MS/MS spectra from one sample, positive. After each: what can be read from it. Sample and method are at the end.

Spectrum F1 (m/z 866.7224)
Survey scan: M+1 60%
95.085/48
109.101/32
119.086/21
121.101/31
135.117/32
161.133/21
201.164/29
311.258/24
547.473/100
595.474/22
The ion is C55H96NO6+. Likely class: Glycerolipids. Estimated probability 1.00. tR 1202 s. Energy setting: 30.
Assigned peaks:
  95.085 C7H11+
  109.101 C8H13+
  119.086 C9H11+
  121.101 C9H13+
  135.117 C10H15+
  161.133 C12H17+
  201.164 C15H21+
  311.258 C19H35O3+
  547.473 C38H61NO+•

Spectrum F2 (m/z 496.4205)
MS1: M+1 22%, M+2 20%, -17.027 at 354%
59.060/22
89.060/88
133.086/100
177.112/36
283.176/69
Likely formula C26H54O7 ([M+NH4]+, ion C26H58NO7+). Likely class: Organooxygen compounds. Estimated probability 0.91. tR 1193 s. Energy setting: 30.
Assigned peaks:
  283.176 C12H27O7+
Ranked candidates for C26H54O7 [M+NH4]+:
  0.30 3,6,9,12,15,18-Hexaoxadotriacontan-1-ol, CCCCCCCCCCCCCCOCCOCCOCCOCCOCCOCCO
  0.07 CCCCCCCCCCCCC(C)OCCOCCOCCOCCOCCOCCO (in silico)
  0.63 not listed

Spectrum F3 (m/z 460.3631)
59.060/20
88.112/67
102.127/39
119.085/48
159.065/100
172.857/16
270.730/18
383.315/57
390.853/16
The ion is C25H50NO6+. Estimated probability 0.96. tR 1199 s. Energy setting: 30.
Assigned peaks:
  119.085 C9H11+
  159.065 C7H11O4+
  383.315 C23H43O4+ (C2H7NO2 lost)

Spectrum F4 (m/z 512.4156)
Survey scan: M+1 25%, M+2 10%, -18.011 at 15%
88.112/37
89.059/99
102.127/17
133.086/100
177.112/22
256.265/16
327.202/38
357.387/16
The ion is C26H58NO8+. Likely class: Organooxygen compounds. Estimated probability 0.99. tR 1194 s. Energy setting: 30.
Assigned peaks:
  89.059 C4H9O2+
  133.086 C6H13O3+
  177.112 C8H17O4+

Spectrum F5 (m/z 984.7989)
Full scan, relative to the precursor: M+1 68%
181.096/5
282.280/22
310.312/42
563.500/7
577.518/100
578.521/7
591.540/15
The ion is C57H111NO9P+. Likely class: Glycerophospholipids. Estimated probability 0.95. tR 1196 s. Energy setting: 30.
Assigned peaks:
  577.518 C37H69O4+

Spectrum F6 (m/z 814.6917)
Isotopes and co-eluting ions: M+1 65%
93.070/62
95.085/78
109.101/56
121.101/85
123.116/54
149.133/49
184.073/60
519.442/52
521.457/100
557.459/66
Level 3: TG 48:5 | C51H88O6 | [M+NH4]+. Only the total of carbons and double bonds is known. tR 1193 s. Energy setting: 30.
Assigned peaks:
  93.070 C7H9+
  95.085 C7H11+
  109.101 C8H13+
  121.101 C9H13+
  123.116 C9H15+
  149.133 C11H17+
  521.457 C33H61O4+

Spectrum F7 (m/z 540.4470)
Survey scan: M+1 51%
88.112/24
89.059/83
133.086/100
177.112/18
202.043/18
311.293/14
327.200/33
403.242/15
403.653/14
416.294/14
The ion is C28H62NO8+. Likely class: Organooxygen compounds. Estimated probability 0.98. tR 1204 s. Energy setting: 30.
Assigned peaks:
  327.200 C14H31O8+

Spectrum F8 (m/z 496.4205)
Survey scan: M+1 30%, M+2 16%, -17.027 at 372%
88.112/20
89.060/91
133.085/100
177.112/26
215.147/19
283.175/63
Likely formula C26H54O7 ([M+NH4]+, ion C26H58NO7+). Likely class: Organooxygen compounds. Estimated probability 0.90. tR 1200 s. Energy setting: 30.
Assigned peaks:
  283.175 C12H27O7+
Ranked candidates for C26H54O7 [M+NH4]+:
  0.30 3,6,9,12,15,18-Hexaoxadotriacontan-1-ol, CCCCCCCCCCCCCCOCCOCCOCCOCCOCCOCCO
  0.07 CCCCCCCCCCCCC(C)OCCOCCOCCOCCOCCOCCO (in silico)
  0.63 not listed

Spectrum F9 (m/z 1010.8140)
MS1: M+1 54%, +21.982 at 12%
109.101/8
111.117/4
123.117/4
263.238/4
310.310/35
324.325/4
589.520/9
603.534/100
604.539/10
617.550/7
Likely formula C59H112NO9P ([M+H]+, ion C59H113NO9P+). Estimated probability 0.92. tR 1195 s. Energy setting: 30.
Assigned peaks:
  109.101 C8H13+
  310.310 C20H40NO+
  589.520 C38H69O4+
  603.534 C39H71O4+
  617.550 C40H73O4+
Ranked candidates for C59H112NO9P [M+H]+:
  0.44 CCCCCCCCC=CCCCCCCCC(=O)OCC(COP(=O)(O)OCCNC(=O)CCCCCCCCCCCCCCCCC)OC(=O)CCCCCCCC=CCCCCCCCC
  0.56 not listed

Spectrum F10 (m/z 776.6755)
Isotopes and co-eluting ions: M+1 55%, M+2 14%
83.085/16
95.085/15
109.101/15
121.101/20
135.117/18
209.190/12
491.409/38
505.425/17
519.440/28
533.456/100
Level 3: TG 45:3 | C48H86O6 | [M+NH4]+. Only the total of carbons and double bonds is known. tR 1197 s. Energy setting: 30.
Assigned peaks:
  83.085 C6H11+
  95.085 C7H11+
  109.101 C8H13+
  121.101 C9H13+
  135.117 C10H15+
  209.190 C14H25O+
  491.409 C31H55O4+
  505.425 C32H57O4+
  519.440 C33H59O4+
  533.456 C34H61O4+

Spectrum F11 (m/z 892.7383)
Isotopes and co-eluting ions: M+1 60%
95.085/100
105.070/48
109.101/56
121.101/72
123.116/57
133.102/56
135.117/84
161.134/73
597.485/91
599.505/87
The ion is C57H98NO6+. Estimated probability 0.99. tR 1204 s. Energy setting: 30.
Assigned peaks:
  95.085 C7H11+
  105.070 C8H9+
  109.101 C8H13+
  121.101 C9H13+
  123.116 C9H15+
  133.102 C10H13+
  135.117 C10H15+
  597.485 C39H65O4+
  599.505 C42H65NO+•

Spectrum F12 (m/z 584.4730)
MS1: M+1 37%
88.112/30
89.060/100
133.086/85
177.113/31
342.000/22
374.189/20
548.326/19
The ion is C30H66NO9+. Likely class: Organooxygen compounds. Estimated probability 0.97. tR 1198 s. Energy setting: 30.
Assigned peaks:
  89.060 C4H9O2+
  133.086 C6H13O3+
  177.113 C8H17O4+

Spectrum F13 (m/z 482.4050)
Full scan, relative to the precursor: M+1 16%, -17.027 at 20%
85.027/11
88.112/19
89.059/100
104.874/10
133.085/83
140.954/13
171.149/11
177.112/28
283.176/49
Likely formula C25H52O7 ([M+NH4]+, ion C25H56NO7+). Estimated probability 0.92. tR 1196 s. Energy setting: 30.
Ranked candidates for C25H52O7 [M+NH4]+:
  0.28 CCCCCCCCCCCCCOCCOCCOCCOCCOCCOCCO
  0.06 CCCCCCCCCCCC(C)OCCOCCOCCOCCOCCOCCO (in silico)
  0.66 not listed

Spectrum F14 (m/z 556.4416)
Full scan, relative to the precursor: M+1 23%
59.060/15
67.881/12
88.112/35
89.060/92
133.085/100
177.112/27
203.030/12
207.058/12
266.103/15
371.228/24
The ion is C28H62NO9+. Likely class: Organooxygen compounds. Estimated probability 1.00. tR 1202 s. Energy setting: 30.
Assigned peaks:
  89.060 C4H9O2+
  133.085 C6H13O3+
  177.112 C8H17O4+

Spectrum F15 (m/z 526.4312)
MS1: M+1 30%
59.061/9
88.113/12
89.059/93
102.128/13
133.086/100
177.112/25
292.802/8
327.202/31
Likely formula C27H56O8 ([M+NH4]+, ion C27H60NO8+). Estimated probability 0.97. tR 1196 s. Energy setting: 30.
Ranked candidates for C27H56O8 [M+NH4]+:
  0.19 CCCCCCCCCCCCCOCCOCCOCCOCCOCCOCCOCCO
  0.10 CCCCCCCCCCCC(C)OCCOCCOCCOCCOCCOCCOCCO (in silico)
  0.71 not listed

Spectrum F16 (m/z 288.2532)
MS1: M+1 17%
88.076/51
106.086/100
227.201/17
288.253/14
[M+H]+ of C16H33NO3: Lauryl diethanolamide, CCCCCCCCCCCC(=O)N(CCO)CCO, or an isomer much like it. Likely class: Fatty Acyls. Estimated probability 0.99. tR 1197 s. Energy setting: 30.
Assigned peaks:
  88.076 C4H10NO+
  106.086 C4H12NO2+
  227.201 C14H27O2+ (C2H7NO lost)
  288.253 precursor
Ranked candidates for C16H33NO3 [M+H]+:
  0.16 Lauryl diethanolamide, CCCCCCCCCCCC(=O)N(CCO)CCO
  0.84 not listed

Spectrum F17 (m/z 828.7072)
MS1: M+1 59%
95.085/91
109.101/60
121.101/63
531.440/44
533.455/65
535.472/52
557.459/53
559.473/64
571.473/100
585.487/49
[M+NH4]+ of TG 49:5, C52H90O6 (rule-based lipid annotation). tR 1202 s. Energy setting: 30.
Assigned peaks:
  95.085 C7H11+
  109.101 C8H13+
  121.101 C9H13+
  531.440 C34H59O4+
  533.455 C34H61O4+
  535.472 C34H63O4+
  571.473 C37H63O4+
  585.487 C38H65O4+

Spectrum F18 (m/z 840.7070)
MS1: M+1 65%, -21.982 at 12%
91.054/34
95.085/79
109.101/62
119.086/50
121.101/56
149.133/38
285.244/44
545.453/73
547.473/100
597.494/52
The ion is C53H94NO6+. Likely class: Glycerolipids. Estimated probability 1.00. tR 1197 s. Energy setting: 30.
Assigned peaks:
  91.054 C7H7+
  95.085 C7H11+
  109.101 C8H13+
  119.086 C9H11+
  121.101 C9H13+
  149.133 C11H17+
  547.473 C38H61NO+•

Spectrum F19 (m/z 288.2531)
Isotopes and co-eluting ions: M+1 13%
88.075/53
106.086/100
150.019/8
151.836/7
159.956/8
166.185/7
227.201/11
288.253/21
[M+H]+ of C16H33NO3: Lauryl diethanolamide, CCCCCCCCCCCC(=O)N(CCO)CCO, or an isomer much like it. Estimated probability 0.98. tR 1203 s. Energy setting: 30.
Assigned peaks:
  88.075 C4H10NO+
  106.086 C4H12NO2+
  227.201 C14H27O2+ (C2H7NO lost)
  288.253 precursor
Ranked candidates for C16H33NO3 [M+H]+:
  0.16 Lauryl diethanolamide, CCCCCCCCCCCC(=O)N(CCO)CCO
  0.84 not listed

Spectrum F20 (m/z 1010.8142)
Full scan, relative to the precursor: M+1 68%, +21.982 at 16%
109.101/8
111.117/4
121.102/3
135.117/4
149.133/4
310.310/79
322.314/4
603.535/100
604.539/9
Likely formula C59H112NO9P ([M+H]+, ion C59H113NO9P+). Estimated probability 0.93. tR 1200 s. Energy setting: 30.
Assigned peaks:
  109.101 C8H13+
  111.117 C8H15+
  310.310 C20H40NO+
  603.535 C39H71O4+
Ranked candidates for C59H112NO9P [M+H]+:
  0.44 CCCCCCCCC=CCCCCCCCC(=O)OCC(COP(=O)(O)OCCNC(=O)CCCCCCCCCCCCCCCCC)OC(=O)CCCCCCCC=CCCCCCCCC
  0.56 not listed

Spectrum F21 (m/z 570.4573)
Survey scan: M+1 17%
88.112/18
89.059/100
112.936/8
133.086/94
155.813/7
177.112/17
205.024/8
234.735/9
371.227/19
Likely formula C29H60O9 ([M+NH4]+, ion C29H64NO9+). Likely class: Organooxygen compounds. Estimated probability 0.93. tR 1194 s. Energy setting: 30.
Assigned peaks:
  89.059 C4H9O2+
  133.086 C6H13O3+
  177.112 C8H17O4+
  371.227 C16H35O9+
Ranked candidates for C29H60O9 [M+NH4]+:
  0.26 CCCCCCCCCCCC(C)OCCOCCOCCOCCOCCOCCOCCOCCO
  0.14 CCCCCCCCCCCCCOCCOCCOCCOCCOCCOCCOCCOCCO
  0.04 CCCCCCCCCCC(CC)OCCOCCOCCOCCOCCOCCOCCOCCO (in silico)
  0.03 CCCCCCC(CCCCCC)OCCOCCOCCOCCOCCOCCOCCOCCO (in silico)
  0.53 not listed

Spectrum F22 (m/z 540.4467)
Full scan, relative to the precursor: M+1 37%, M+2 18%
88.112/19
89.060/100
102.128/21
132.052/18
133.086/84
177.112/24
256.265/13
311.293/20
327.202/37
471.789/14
The ion is C28H62NO8+. Likely class: Organooxygen compounds. Estimated probability 0.98. tR 1198 s. Energy setting: 30.

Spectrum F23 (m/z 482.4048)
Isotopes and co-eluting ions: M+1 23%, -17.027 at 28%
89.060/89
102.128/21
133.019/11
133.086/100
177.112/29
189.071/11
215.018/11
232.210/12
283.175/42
The ion is C25H56NO7+. Likely class: Organooxygen compounds. Estimated probability 0.98. tR 1202 s. Energy setting: 30.
Assigned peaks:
  283.175 C12H27O7+

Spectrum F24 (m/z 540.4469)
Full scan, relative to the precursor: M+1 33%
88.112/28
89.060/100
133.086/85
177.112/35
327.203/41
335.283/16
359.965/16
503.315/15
The ion is C28H62NO8+. Likely class: Organooxygen compounds. Estimated probability 0.98. tR 1191 s. Energy setting: 30.

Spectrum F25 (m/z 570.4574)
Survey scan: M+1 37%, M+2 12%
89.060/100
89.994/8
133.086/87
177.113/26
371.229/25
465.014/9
Likely formula C29H60O9 ([M+NH4]+, ion C29H64NO9+). Likely class: Organooxygen compounds. Estimated probability 0.95. tR 1200 s. Energy setting: 30.
Assigned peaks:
  89.060 C4H9O2+
  133.086 C6H13O3+
  177.113 C8H17O4+
Ranked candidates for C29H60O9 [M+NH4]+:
  0.26 CCCCCCCCCCCC(C)OCCOCCOCCOCCOCCOCCOCCOCCO
  0.14 CCCCCCCCCCCCCOCCOCCOCCOCCOCCOCCOCCOCCO
  0.04 CCCCCCCCCCC(CC)OCCOCCOCCOCCOCCOCCOCCOCCO (in silico)
  0.03 CCCCCCC(CCCCCC)OCCOCCOCCOCCOCCOCCOCCOCCO (in silico)
  0.53 not listed

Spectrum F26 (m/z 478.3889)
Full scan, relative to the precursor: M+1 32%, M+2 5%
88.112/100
The ion is C29H52NO4+. Estimated probability 0.97. tR 1205 s. Energy setting: 30.
Assigned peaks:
  88.112 C5H14N+

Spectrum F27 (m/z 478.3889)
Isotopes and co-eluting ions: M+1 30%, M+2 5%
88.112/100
The ion is C29H52NO4+. Likely class: Steroids and steroid derivatives. Estimated probability 0.93. tR 1192 s. Energy setting: 30.
Assigned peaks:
  88.112 C5H14N+

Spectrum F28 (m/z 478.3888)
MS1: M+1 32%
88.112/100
The ion is C29H52NO4+. Estimated probability 0.97. tR 1198 s. Energy setting: 30.
Assigned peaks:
  88.112 C5H14N+

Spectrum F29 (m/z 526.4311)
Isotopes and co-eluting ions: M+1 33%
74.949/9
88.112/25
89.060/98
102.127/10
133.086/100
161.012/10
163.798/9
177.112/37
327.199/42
The ion is C27H60NO8+. Likely class: Organooxygen compounds. Estimated probability 0.99. tR 1202 s. Energy setting: 30.

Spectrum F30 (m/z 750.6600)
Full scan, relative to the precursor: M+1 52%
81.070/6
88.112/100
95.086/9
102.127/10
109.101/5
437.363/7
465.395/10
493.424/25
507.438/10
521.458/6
The ion is C46H88NO6+. Likely class: Glycerolipids. Estimated probability 0.98. tR 1199 s. Energy setting: 30.
Assigned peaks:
  81.070 C6H9+
  95.086 C7H11+
  109.101 C8H13+
  437.363 C27H49O4+
  493.424 C31H57O4+

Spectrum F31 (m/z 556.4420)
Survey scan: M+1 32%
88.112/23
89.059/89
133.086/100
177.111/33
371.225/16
The ion is C28H62NO9+. Likely class: Organooxygen compounds. Estimated probability 1.00. tR 1196 s. Energy setting: 30.
Assigned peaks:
  89.059 C4H9O2+
  133.086 C6H13O3+
  177.111 C8H17O4+

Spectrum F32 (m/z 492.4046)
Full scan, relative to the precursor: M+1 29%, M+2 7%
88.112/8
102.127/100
Ion formula probably C30H54NO4+. Estimated probability 0.80. tR 1197 s. Energy setting: 30.

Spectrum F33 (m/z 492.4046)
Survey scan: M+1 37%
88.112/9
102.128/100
Ion formula probably C30H54NO4+. Estimated probability 0.65. tR 1203 s. Energy setting: 30.
Assigned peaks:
  88.112 C5H14N+
  102.128 C6H16N+

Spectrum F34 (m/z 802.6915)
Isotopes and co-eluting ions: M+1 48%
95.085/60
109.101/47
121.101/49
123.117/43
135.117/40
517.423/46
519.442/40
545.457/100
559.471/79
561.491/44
Lipid: TG 47:4 (C50H88O6, [M+NH4]+). Only the total of carbons and double bonds is known. tR 1203 s. Energy setting: 30.
Assigned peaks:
  95.085 C7H11+
  109.101 C8H13+
  121.101 C9H13+
  123.117 C9H15+
  135.117 C10H15+
  559.471 C36H63O4+

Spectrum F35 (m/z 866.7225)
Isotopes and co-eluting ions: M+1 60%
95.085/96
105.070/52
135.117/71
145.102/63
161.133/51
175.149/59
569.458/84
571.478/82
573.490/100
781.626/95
The ion is C55H96NO6+. Likely class: Glycerolipids. Estimated probability 1.00. tR 1196 s. Energy setting: 30.
Assigned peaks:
  95.085 C7H11+
  105.070 C8H9+
  135.117 C10H15+
  175.149 C13H19+
  573.490 C40H63NO+•

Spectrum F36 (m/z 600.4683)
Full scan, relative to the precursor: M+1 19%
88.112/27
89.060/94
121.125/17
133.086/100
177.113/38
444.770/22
The ion is C30H66NO10+. Likely class: Organooxygen compounds. Estimated probability 0.99. tR 1201 s. Energy setting: 30.
Assigned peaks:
  89.060 C4H9O2+
  133.086 C6H13O3+

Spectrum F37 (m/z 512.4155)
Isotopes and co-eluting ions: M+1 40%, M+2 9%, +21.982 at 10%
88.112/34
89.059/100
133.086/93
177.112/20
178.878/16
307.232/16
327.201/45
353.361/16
The ion is C26H58NO8+. Estimated probability 0.99. tR 1200 s. Energy setting: 30.
Assigned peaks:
  89.059 C4H9O2+
  133.086 C6H13O3+
  177.112 C8H17O4+
  327.201 C14H31O8+

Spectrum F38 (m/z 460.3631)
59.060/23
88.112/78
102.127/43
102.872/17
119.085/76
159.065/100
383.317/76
The ion is C25H50NO6+. Estimated probability 0.96. tR 1193 s. Energy setting: 30.
Assigned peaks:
  119.085 C9H11+
  159.065 C7H11O4+

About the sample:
Source: Caenorhabditis elegans
Instrument: Thermo Orbitrap ID-X Tribrid
Sample: genotype: osm-8(dr170) mutant; medium: NGM plates with OP50, 51 mM NaCl; material: whole worms (day 1 adults); time: day 1 adult; method: positive mode lipidomics, C18; chromatography: Reversed phase; Thermo Accucore Vanquish C18+ UHPLC (100 x 2.1mm, 1.5um)
Title: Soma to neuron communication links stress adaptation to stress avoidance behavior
